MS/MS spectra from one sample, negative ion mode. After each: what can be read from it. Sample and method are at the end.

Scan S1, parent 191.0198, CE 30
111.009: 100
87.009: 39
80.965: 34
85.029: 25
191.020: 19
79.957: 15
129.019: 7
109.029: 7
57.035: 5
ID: Composition C6H7O7-; not identified further. Elutes at 77 s.
Assigned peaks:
  57.035 C3H5O- (C3H2O6 lost)
  85.029 C4H5O2- (C2H2O5 lost)
  87.009 C3H3O3- (C3H4O4 lost)
  111.009 C5H3O3- (CH4O4 lost)
  129.019 C5H5O4- (CH2O3 lost)
  191.020 C6H7O7- precursor

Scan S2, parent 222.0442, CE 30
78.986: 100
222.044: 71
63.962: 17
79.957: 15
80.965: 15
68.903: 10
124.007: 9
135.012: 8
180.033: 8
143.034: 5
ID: Ion C7H12NO5S-, likely [M-H]- of C7H13NO5S; structure open. Elutes at 80 s.
Assigned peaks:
  78.986 CH3O2S- (C6H9NO3 lost)
  80.965 HO3S- (C7H11NO2 lost)
  124.007 C2H6NO3S- (C5H6O2 lost)
  135.012 C4H7O3S- (C3H5NO2 lost)
  143.034 C6H7O4- (CH5NOS lost)
  180.033 C5H10NO4S- (C2H2O lost)
  222.044 C7H12NO5S- precursor
Ranked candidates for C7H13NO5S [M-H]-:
  N-acetyl-methionine sulfone, CC(=O)NC(CCS(C)(=O)=O)C(=O)O (0.45)
  none of these (0.55)

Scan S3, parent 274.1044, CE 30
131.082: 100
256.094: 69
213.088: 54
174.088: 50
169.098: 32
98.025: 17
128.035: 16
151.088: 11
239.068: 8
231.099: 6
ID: Composition C10H16N3O6-; not identified further. Elutes at 81 s.
Assigned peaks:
  98.025 C4H4NO2- (C6H12N2O4 lost)
  128.035 C5H6NO3- (C5H10N2O3 lost)
  131.082 C5H11N2O2- (C5H5NO4 lost)
  151.088 C8H11N2O- (C2H5NO5 lost)
  169.098 C8H13N2O2- (C2H3NO4 lost)
  174.088 C6H12N3O3- (C4H4O3 lost)
  213.088 C9H13N2O4- (CH3NO2 lost)
  231.099 C9H15N2O5- (HNCO lost)
  256.094 C10H14N3O5- (H2O lost)

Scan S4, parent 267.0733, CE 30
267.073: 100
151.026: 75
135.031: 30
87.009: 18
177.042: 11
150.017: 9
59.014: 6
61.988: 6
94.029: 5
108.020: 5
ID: Composition C10H11N4O5-; not identified further. Elutes at 56 s.
Assigned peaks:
  59.014 C2H3O2-
  87.009 C3H3O3- (C7H8N4O2 lost)
  94.029 C5H4NO- (C5H7N3O4 lost)
  108.020 C4H2N3O- (C6H9NO4 lost)
  135.031 C5H3N4O- (C5H8O4 lost)
  151.026 C5H3N4O2- (C5H8O3 lost)
  177.042 C7H5N4O2- (C3H6O3 lost)
  267.073 C10H11N4O5- precursor

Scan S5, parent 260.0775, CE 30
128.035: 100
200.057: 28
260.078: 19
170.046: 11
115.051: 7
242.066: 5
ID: Composition C10H14NO7-; not identified further. Elutes at 78 s.
Assigned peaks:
  128.035 C5H6NO3- (C5H8O4 lost)
  170.046 C7H8NO4- (C3H6O3 lost)
  200.057 C8H10NO5- (C2H4O2 lost)
  242.066 C10H12NO6- (H2O lost)
  260.078 C10H14NO7- precursor

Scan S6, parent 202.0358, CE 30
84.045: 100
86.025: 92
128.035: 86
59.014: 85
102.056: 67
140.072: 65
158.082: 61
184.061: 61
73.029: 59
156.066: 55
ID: Composition C7H8NO6-; not identified further. Elutes at 60 s.
Assigned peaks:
  59.014 C2H3O2- (C5H5NO4 lost)
  73.029 C3H5O2- (C4H3NO4 lost)
  84.045 C4H6NO- (C3H2O5 lost)
  86.025 C3H4NO2- (C4H4O4 lost)
  102.056 C4H8NO2- (C3O4 lost)
  128.035 C5H6NO3- (C2H2O3 lost)

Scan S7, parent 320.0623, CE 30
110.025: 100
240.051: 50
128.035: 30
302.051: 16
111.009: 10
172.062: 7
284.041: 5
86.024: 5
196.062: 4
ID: Ion C11H14NO10-, likely [M-H]- of C11H15NO10; structure open. Class: Carboxylic acids and derivatives. Elutes at 80 s.
Assigned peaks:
  86.024 C3H4NO2-
  110.025 C5H4NO2-
  111.009 C5H3O3-
  128.035 C5H6NO3- (C6H8O7 lost)
  172.062 C7H10NO4- (C4H4O6 lost)
  196.062 C9H10NO4- (C2H4O6 lost)
  240.051 C10H10NO6- (CH4O4 lost)
  284.041 C11H10NO8- (2 H2O lost)
  302.051 C11H12NO9- (H2O lost)
Ranked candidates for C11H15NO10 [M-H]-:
  O=C(O)CCC(NC(=O)CC(O)(CC(=O)O)C(=O)O)C(=O)O (0.47)
  O=C(O)CCC(NC(=O)C(O)(CC(=O)O)CC(=O)O)C(=O)O (0.30)
  none of these (0.23)

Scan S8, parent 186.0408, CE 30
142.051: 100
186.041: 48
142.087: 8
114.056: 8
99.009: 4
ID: Ion C7H8NO5-, likely [M-H]- of C7H9NO5; structure open. Class: Carboxylic acids and derivatives. Elutes at 78 s.
Assigned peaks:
  99.009 C4H3O3- (C3H5NO2 lost)
  114.056 C5H8NO2- (C2O3 lost)
  142.051 C6H8NO3- (CO2 lost)
  186.041 C7H8NO5- precursor
Ranked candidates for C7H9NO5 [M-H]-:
  6-oxopiperidine-2,4-dicarboxylic acid, O=C1CC(C(=O)O)CC(C(=O)O)N1 (0.18)
  6-oxopiperidine-2,3-dicarboxylic acid, O=C1CCC(C(=O)O)C(C(=O)O)N1 (0.07)
  O=C(O)C(=O)C1CNC(C(=O)O)C1 (in silico) (0.04)
  none of these (0.71)

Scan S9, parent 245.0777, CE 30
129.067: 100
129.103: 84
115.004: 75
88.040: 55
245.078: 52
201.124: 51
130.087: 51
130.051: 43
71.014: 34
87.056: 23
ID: Ion C9H13N2O6-, likely [M-H]- of C9H14N2O6; structure open. Elutes at 80 s.
Assigned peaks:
  71.014 C3H3O2- (C6H10N2O4 lost)
  87.056 C3H7N2O- (C6H6O5 lost)
  88.040 C3H6NO2- (C6H7NO4 lost)
  115.004 C4H3O4- (C5H10N2O2 lost)
  129.067 C5H9N2O2- (C4H4O4 lost)
  129.103 C6H13N2O- (C3O5 lost)
  130.051 C5H8NO3- (C4H5NO3 lost)
  130.087 C6H12NO2- (C3HNO4 lost)
  245.078 C9H13N2O6- precursor

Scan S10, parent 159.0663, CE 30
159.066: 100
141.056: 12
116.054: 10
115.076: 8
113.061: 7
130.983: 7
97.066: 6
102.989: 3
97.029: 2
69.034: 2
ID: Composition C7H11O4-; not identified further. Elutes at 55 s.
Assigned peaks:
  69.034 C4H5O- (C3H6O3 lost)
  97.029 C5H5O2- (C2H6O2 lost)
  97.066 C6H9O- (CH2O3 lost)
  113.061 C6H9O2- (CH2O2 lost)
  115.076 C6H11O2- (CO2 lost)
  141.056 C7H9O3- (H2O lost)
  159.066 C7H11O4- precursor

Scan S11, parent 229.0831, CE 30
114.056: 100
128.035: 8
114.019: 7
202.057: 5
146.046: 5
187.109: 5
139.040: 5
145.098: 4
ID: Ion C9H13N2O5-, likely [M-H]- of C9H14N2O5; structure open. Elutes at 56 s.
Assigned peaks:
  114.019 C4H4NO3- (C5H9NO2 lost)
  114.056 C5H8NO2- (C4H5NO3 lost)
  128.035 C5H6NO3- (C4H7NO2 lost)
  139.040 C7H7O3- (C2H6N2O2 lost)
  145.098 C6H13N2O2- (C3O3 lost)
  146.046 C5H8NO4- (C4H5NO lost)
Ranked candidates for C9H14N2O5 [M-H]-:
  Aspartyl-proline, NC(CC(=O)O)C(=O)N1CCCC1C(=O)O (0.48)
  none of these (0.52)

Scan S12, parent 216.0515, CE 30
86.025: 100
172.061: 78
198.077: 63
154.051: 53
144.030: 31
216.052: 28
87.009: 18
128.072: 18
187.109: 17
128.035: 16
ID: Composition C8H10NO6-; not identified further. Class: Carboxylic acids and derivatives. Elutes at 58 s.
Assigned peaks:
  86.025 C3H4NO2- (C5H6O4 lost)
  87.009 C3H3O3- (C5H7NO3 lost)
  128.035 C5H6NO3- (C3H4O3 lost)
  128.072 C6H10NO2- (C2O4 lost)
  144.030 C5H6NO4- (C3H4O2 lost)
  154.051 C7H8NO3- (CH2O3 lost)
  172.061 C7H10NO4- (CO2 lost)
  216.052 C8H10NO6- precursor

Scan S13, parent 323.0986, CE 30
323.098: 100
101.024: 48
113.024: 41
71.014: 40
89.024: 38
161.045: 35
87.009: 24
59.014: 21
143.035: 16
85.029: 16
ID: Composition C12H19O10-; not identified further. Elutes at 56 s.
Assigned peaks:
  59.014 C2H3O2-
  71.014 C3H3O2-
  85.029 C4H5O2-
  87.009 C3H3O3-
  89.024 C3H5O3-
  101.024 C4H5O3-
  113.024 C5H5O3-
  143.035 C6H7O4- (C6H12O6 lost)
  161.045 C6H9O5- (C6H10O5 lost)
  323.098 C12H19O10- precursor

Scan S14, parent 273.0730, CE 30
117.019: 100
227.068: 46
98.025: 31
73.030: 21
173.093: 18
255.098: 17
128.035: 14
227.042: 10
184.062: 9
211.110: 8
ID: Composition C10H13N2O7-; not identified further. Elutes at 55 s.
Assigned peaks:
  73.030 C3H5O2-
  98.025 C4H4NO2- (C6H9NO5 lost)
  117.019 C4H5O4- (C6H8N2O3 lost)
  128.035 C5H6NO3- (C5H7NO4 lost)
  173.093 C7H13N2O3- (C3O4 lost)
  184.062 C8H10NO4- (C2H3NO3 lost)
  227.068 C9H11N2O5- (CH2O2 lost)

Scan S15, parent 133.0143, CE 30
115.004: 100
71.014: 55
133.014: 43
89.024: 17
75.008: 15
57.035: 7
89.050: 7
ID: Composition C4H5O5-; not identified further. Elutes at 53 s.
Assigned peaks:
  71.014 C3H3O2- (CH2O3 lost)
  75.008 C2H3O3- (C2H2O2 lost)
  89.024 C3H5O3- (CO2 lost)
  115.004 C4H3O4- (H2O lost)
  133.014 C4H5O5- precursor

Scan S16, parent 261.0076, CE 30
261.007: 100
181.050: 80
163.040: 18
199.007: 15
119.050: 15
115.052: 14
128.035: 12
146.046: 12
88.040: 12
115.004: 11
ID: Composition C9H9O7S-; not identified further. Elutes at 58 s.
Assigned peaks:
  115.004 C4H3O4- (C5H6O3S lost)
  119.050 C8H7O- (CH2O6S lost)
  163.040 C9H7O3- (H2O4S lost)
  181.050 C9H9O4- (SO3 lost)
  199.007 C8H7O4S- (CH2O3 lost)
  261.007 C9H9O7S- precursor

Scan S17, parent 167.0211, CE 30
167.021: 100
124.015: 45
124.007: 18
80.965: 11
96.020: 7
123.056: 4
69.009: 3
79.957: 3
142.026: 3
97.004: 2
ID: Ion C5H3N4O3-, likely [M-H]- of C5H4N4O3; structure open. Elutes at 55 s.
Assigned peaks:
  69.009 C2HN2O- (C3H2N2O2 lost)
  96.020 C3H2N3O- (C2HNO2 lost)
  97.004 C3HN2O2- (C2H2N2O lost)
  124.015 C4H2N3O2- (HNCO lost)
  167.021 C5H3N4O3- precursor
Ranked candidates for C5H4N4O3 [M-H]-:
  Uric acid, O=c1[nH]c(=O)c2[nH]c(O)nc2[nH]1 (0.25)
  7-oxido-3,7-dihydropurin-7-ium-2,6-dione, O=c1[nH]c2c(c(=O)[nH]1)[NH+]([O-])C=N2 (0.05)
  none of these (0.70)

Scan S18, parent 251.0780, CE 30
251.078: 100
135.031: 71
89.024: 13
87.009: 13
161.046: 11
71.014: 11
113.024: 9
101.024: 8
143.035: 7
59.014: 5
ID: Composition C10H11N4O4-; not identified further. Elutes at 53 s.
Assigned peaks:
  59.014 C2H3O2- (C8H8N4O2 lost)
  71.014 C3H3O2- (C7H8N4O2 lost)
  87.009 C3H3O3- (C7H8N4O lost)
  89.024 C3H5O3- (C7H6N4O lost)
  101.024 C4H5O3- (C6H6N4O lost)
  113.024 C5H5O3- (C5H6N4O lost)
  135.031 C5H3N4O- (C5H8O3 lost)
  143.035 C6H7O4- (C4H4N4 lost)
  161.046 C7H5N4O- (C3H6O3 lost)
  251.078 C10H11N4O4- precursor

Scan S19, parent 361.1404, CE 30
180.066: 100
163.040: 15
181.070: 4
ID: Composition C18H21N2O6-; not identified further. Elutes at 81 s.
Assigned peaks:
  163.040 C9H7O3- (C9H14N2O3 lost)
  180.066 C9H10NO3- (C9H11NO3 lost)

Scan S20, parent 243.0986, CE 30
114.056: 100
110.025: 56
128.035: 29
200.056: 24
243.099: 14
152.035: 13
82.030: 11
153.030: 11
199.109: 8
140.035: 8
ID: Composition C10H15N2O5-; not identified further. Elutes at 78 s.
Assigned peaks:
  82.030 C4H4NO- (C6H11NO4 lost)
  110.025 C5H4NO2- (C5H11NO3 lost)
  114.056 C5H8NO2- (C5H7NO3 lost)
  128.035 C5H6NO3- (C5H9NO2 lost)
  140.035 C6H6NO3- (C4H9NO2 lost)
  152.035 C7H6NO3- (C3H9NO2 lost)
  153.030 C6H5N2O3- (C4H10O2 lost)
  199.109 C9H15N2O3- (CO2 lost)
  200.056 C8H10NO5- (C2H5N lost)
  243.099 C10H15N2O5- precursor

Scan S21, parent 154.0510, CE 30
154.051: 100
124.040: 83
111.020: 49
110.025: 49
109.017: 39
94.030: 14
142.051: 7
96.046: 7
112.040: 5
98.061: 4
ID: Composition C7H8NO3-; not identified further. May be an in-source fragment. Elutes at 79 s.
Assigned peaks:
  94.030 C5H4NO- (C2H4O2 lost)
  96.046 C5H6NO- (C2H2O2 lost)
  98.061 C5H8NO- (C2O2 lost)
  109.017 C5H3NO2-•
  110.025 C5H4NO2- (C2H4O lost)
  112.040 C5H6NO2- (C2H2O lost)
  124.040 C6H6NO2- (CH2O lost)
  154.051 C7H8NO3- precursor

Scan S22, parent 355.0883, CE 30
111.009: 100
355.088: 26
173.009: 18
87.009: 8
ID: Ion C12H19O12-, likely [M-H]- of C12H20O12; structure open. Elutes at 76 s.
Assigned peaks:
  87.009 C3H3O3-
  111.009 C5H3O3-
  173.009 C6H5O6- (C6H14O6 lost)
  355.088 C12H19O12- precursor
Ranked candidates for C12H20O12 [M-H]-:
  O=C(O)CC(O)(CC(=O)OCC(O)C(O)C(O)C(O)CO)C(=O)O (0.26)
  O=C(O)CC(O)(CC(=O)OC(C(O)CO)C(O)C(O)CO)C(=O)O (0.07)
  none of these (0.67)

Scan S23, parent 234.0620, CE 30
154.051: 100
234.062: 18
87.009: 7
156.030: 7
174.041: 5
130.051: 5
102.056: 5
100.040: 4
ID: Composition C8H12NO7-; not identified further. Elutes at 77 s.
Assigned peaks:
  87.009 C3H3O3- (C5H9NO4 lost)
  100.040 C4H6NO2- (C4H6O5 lost)
  102.056 C4H8NO2- (C4H4O5 lost)
  130.051 C5H8NO3- (C3H4O4 lost)
  154.051 C7H8NO3- (CH4O4 lost)
  156.030 C6H6NO4- (C2H6O3 lost)
  174.041 C6H8NO5- (C2H4O2 lost)
  234.062 C8H12NO7- precursor

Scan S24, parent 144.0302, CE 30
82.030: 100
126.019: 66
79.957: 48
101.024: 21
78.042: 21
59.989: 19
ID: Composition C5H6NO4-; not identified further. Elutes at 61 s.
Assigned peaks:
  82.030 C4H4NO- (CH2O3 lost)
  101.024 C4H5O3- (HNCO lost)
  126.019 C5H4NO3- (H2O lost)

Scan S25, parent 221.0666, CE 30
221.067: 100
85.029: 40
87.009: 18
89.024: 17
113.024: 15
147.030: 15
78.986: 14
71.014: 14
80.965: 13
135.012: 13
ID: Composition C8H13O7-; not identified further. Elutes at 55 s.
Assigned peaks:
  71.014 C3H3O2- (C5H10O5 lost)
  85.029 C4H5O2- (C4H8O5 lost)
  87.009 C3H3O3- (C5H10O4 lost)
  89.024 C3H5O3- (C5H8O4 lost)
  113.024 C5H5O3- (C3H8O4 lost)
  147.030 C5H7O5- (C3H6O2 lost)
  221.067 C8H13O7- precursor

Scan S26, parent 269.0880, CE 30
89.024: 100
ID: Composition C9H17O9-; not identified further. Elutes at 54 s.
Assigned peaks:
  89.024 C3H5O3- (C6H12O6 lost)

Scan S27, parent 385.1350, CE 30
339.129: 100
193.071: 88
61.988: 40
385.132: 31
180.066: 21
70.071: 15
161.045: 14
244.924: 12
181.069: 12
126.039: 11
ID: Composition C14H25O12-; not identified further. Elutes at 81 s.
Assigned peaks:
  161.045 C6H9O5-
  193.071 C7H13O6- (C7H12O6 lost)
  339.129 C13H23O10- (CH2O2 lost)
  385.132 C14H25O12- precursor

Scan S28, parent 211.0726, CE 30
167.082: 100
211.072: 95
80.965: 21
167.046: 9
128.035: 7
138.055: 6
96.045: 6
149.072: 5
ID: Ion C9H11N2O4-, likely [M-H]- of C9H12N2O4; structure open. Elutes at 56 s.
Assigned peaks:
  96.045 C5H6NO- (C4H5NO3 lost)
  128.035 C5H6NO3- (C4H5NO lost)
  138.055 C7H8NO2- (C2H3NO2 lost)
  149.072 C8H9N2O- (CH2O3 lost)
  167.046 C7H7N2O3- (C2H4O lost)
  167.082 C8H11N2O2- (CO2 lost)
  211.072 C9H11N2O4- precursor

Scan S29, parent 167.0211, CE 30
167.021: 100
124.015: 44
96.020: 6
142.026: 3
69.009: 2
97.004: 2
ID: Level 2: Uric acid | C5H4N4O3 | [M-H]- | O=c1[nH]c(=O)c2[nH]c(=O)[nH]c2[nH]1. Elutes at 76 s.
Assigned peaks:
  69.009 C2HN2O- (C3H2N2O2 lost)
  96.020 C3H2N3O- (C2HNO2 lost)
  97.004 C3HN2O2- (C2H2N2O lost)
  124.015 C4H2N3O2- (HNCO lost)
  167.021 C5H3N4O3- precursor

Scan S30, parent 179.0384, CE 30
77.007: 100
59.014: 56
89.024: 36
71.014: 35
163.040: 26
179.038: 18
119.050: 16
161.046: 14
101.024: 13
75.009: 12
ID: Composition C6H11O4S-; not identified further. Elutes at 60 s.
Assigned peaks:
  59.014 C2H3O2- (C4H8O2S lost)
  71.014 C3H3O2- (C3H8O2S lost)
  75.009 C2H3O3- (C4H8OS lost)
  77.007 C2H5OS- (C4H6O3 lost)
  89.024 C3H5O3- (C3H6OS lost)
  101.024 C4H5O3- (C2H6OS lost)
  179.038 C6H11O4S- precursor

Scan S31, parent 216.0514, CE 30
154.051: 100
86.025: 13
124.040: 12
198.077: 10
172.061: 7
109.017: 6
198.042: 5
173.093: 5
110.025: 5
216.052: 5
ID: Composition C8H10NO6-; not identified further. Elutes at 79 s.
Assigned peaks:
  86.025 C3H4NO2- (C5H6O4 lost)
  110.025 C5H4NO2- (C3H6O4 lost)
  124.040 C6H6NO2- (C2H4O4 lost)
  154.051 C7H8NO3- (CH2O3 lost)
  172.061 C7H10NO4- (CO2 lost)
  198.042 C8H8NO5- (H2O lost)
  216.052 C8H10NO6- precursor

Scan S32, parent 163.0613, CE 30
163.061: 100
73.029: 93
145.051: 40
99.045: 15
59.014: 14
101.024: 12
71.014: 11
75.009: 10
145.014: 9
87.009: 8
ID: Composition C6H11O5-; not identified further. Elutes at 77 s.
Assigned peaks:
  59.014 C2H3O2- (C4H8O3 lost)
  71.014 C3H3O2- (C3H8O3 lost)
  73.029 C3H5O2- (C3H6O3 lost)
  75.009 C2H3O3- (C4H8O2 lost)
  87.009 C3H3O3- (C3H8O2 lost)
  99.045 C5H7O2- (CH2O2 + H2O lost)
  101.024 C4H5O3- (C2H6O2 lost)
  145.051 C6H9O4- (H2O lost)
  163.061 C6H11O5- precursor

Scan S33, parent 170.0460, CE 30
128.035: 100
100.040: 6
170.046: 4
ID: Composition C7H8NO4-; not identified further. May be an in-source fragment. Elutes at 80 s.
Assigned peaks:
  100.040 C4H6NO2- (C3H2O2 lost)
  128.035 C5H6NO3- (C2H2O lost)
  170.046 C7H8NO4- precursor

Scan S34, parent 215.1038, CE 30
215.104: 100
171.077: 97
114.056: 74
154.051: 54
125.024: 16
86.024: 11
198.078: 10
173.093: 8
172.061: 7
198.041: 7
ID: Ion C9H15N2O4-, likely [M-H]- of C9H16N2O4; structure open. Class: Carboxylic acids and derivatives. Elutes at 78 s.
Assigned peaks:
  86.024 C3H4NO2- (C6H11NO2 lost)
  114.056 C5H8NO2- (C4H7NO2 lost)
  125.024 C6H5O3- (C3H10N2O lost)
  154.051 C7H8NO3- (C2H7NO lost)
  171.077 C7H11N2O3- (C2H4O lost)
  172.061 C7H10NO4- (C2H5N lost)
  173.093 C7H13N2O3- (C2H2O lost)
  198.078 C9H12NO4- (NH3 lost)
  215.104 C9H15N2O4- precursor
Ranked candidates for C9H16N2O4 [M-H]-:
  H-thr-pro-oh, CC(O)C(N)C(=O)N1CCCC1C(=O)O (0.21)
  prolylthreonine, CC(O)C(NC(=O)C1CCCN1)C(=O)O (0.10)
  none of these (0.69)

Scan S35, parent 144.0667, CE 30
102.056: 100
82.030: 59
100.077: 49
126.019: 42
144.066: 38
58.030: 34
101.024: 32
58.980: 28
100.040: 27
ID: Best structure, with high confidence: 4-acetamidobutanoate, CC(=O)NCCCC(=O)O (C6H11NO3, [M-H]-). Elutes at 79 s.
Assigned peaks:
  58.030 C2H4NO- (C4H6O2 lost)
  82.030 C4H4NO- (C2H6O2 lost)
  100.040 C4H6NO2- (C2H4O lost)
  100.077 C5H10NO- (CO2 lost)
  101.024 C4H5O3- (C2H5N lost)
  102.056 C4H8NO2- (C2H2O lost)
  144.066 C6H10NO3- precursor
Ranked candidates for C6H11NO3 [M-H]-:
  4-acetamidobutanoate, CC(=O)NCCCC(=O)O (0.97)
  none of these (0.03)

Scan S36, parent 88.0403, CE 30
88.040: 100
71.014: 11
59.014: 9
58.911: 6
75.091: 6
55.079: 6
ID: Composition C3H6NO2-; not identified further. May be an in-source fragment. Elutes at 61 s.
Assigned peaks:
  59.014 C2H3O2- (CH3N lost)
  71.014 C3H3O2- (NH3 lost)
  88.040 C3H6NO2- precursor

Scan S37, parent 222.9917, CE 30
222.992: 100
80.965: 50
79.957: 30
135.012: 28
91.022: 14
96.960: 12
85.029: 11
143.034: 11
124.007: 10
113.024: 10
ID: Ion C6H7O7S-, likely [M-H]- of C6H8O7S; structure open. Elutes at 80 s.
Assigned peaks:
  80.965 HO3S- (C6H6O4 lost)
  85.029 C4H5O2- (C2H2O5S lost)
  91.022 C3H7OS- (C3O6 lost)
  96.960 HO4S- (C6H6O3 lost)
  113.024 C5H5O3- (CH2O4S lost)
  135.012 C4H7O3S- (C2O4 lost)
  143.034 C6H7O4- (SO3 lost)
  222.992 C6H7O7S- precursor

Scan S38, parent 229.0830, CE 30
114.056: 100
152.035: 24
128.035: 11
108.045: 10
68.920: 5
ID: Ion C9H13N2O5-, likely [M-H]- of C9H14N2O5; structure open. Elutes at 78 s.
Assigned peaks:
  108.045 C6H6NO- (C3H7NO4 lost)
  114.056 C5H8NO2- (C4H5NO3 lost)
  128.035 C5H6NO3- (C4H7NO2 lost)
  152.035 C7H6NO3- (C2H7NO2 lost)
Ranked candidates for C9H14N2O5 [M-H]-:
  Aspartyl-proline, NC(CC(=O)O)C(=O)N1CCCC1C(=O)O (0.48)
  none of these (0.52)

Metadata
Acquired on: Thermo Scientific Q Exactive Plus
MassIVE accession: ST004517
